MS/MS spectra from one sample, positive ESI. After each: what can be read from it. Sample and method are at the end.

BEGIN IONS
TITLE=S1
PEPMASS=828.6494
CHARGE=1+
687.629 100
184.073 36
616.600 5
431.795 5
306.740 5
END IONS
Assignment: Ion formula C47H91NO8P+; adduct and structure open. Likely class: Glycerophospholipids. Estimated probability 0.93.
Assigned peaks: 687.629 = C45H83O4+ | 184.073 = C9H12O4+•

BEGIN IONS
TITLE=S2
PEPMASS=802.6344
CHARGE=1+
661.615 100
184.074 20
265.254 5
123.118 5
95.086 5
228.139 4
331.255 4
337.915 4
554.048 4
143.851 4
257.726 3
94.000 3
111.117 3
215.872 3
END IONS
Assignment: Ion formula C45H89NO8P+; adduct and structure open. Likely class: Glycerophospholipids. Estimated probability 1.00.
Assigned peaks: 661.615 = C43H81O4+ | 265.254 = C18H33O+ | 228.139 = C15H18NO+ | 184.074 = C5H15NO4P+ | 123.118 = C9H15+ | 95.086 = C7H11+

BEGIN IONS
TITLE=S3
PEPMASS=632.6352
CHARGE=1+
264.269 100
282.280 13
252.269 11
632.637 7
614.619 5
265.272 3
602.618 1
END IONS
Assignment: Ion formula C42H82NO2+; adduct and structure open. Likely class: Sphingolipids. Estimated probability 1.00.
Assigned peaks: 632.637 = C42H82NO2+ (precursor) | 282.280 = C18H36NO+ | 264.269 = C18H34N+ | 252.269 = C17H34N+

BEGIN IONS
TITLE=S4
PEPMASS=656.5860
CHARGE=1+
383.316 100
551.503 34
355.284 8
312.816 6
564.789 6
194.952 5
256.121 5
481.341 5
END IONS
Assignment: Ion C39H78NO6+, likely [M+NH4]+ of C39H74O6; structure open. Likely class: Glycerolipids. Estimated probability 0.97.
Assigned peaks: 551.503 = C35H67O4+ | 383.316 = C23H43O4+ | 355.284 = C21H39O4+

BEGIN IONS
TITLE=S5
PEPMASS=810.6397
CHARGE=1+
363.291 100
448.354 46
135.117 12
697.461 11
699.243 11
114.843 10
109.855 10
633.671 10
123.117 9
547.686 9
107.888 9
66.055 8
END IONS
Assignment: Ion formula C47H89NO7P+; adduct and structure open. Likely class: Glycerophospholipids. Estimated probability 1.00.
Assigned peaks: 448.354 = C28H48O4+• | 363.291 = C23H39O3+ | 135.117 = C10H15+ | 123.117 = C9H15+

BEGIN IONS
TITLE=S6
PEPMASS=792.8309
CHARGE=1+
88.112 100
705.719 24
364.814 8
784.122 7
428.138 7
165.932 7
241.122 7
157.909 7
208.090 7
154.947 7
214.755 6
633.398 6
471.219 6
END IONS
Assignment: Unassigned.

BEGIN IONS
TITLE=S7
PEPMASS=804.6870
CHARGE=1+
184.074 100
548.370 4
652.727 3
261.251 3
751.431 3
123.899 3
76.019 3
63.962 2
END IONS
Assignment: Level 3: PC O-38:0 | C46H94NO7P | [M+H]+. Sum composition; the individual chains are not resolved.
Assigned peaks: 184.074 = C5H15NO4P+

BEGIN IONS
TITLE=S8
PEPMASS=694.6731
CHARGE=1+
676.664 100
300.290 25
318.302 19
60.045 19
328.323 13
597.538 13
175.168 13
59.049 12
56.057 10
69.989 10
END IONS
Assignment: Ion formula probably C44H88NO4+. Likely class: Sphingolipids. Estimated probability 0.72.
Assigned peaks: 676.664 = C44H86NO3+ (loss of H2O) | 328.323 = C20H42NO2+ | 318.302 = C18H40NO3+ | 300.290 = C18H38NO2+ | 60.045 = C2H6NO+ | 59.049 = C3H7O+

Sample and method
Species: Homo sapiens
MS platform: Thermo Q Exactive Orbitrap
Method: positive polarity, reversed-phase C18
Material: LNCaP AI cells
Strain: LNCaP AI
Extract: butanol-methanol (1:1)
Run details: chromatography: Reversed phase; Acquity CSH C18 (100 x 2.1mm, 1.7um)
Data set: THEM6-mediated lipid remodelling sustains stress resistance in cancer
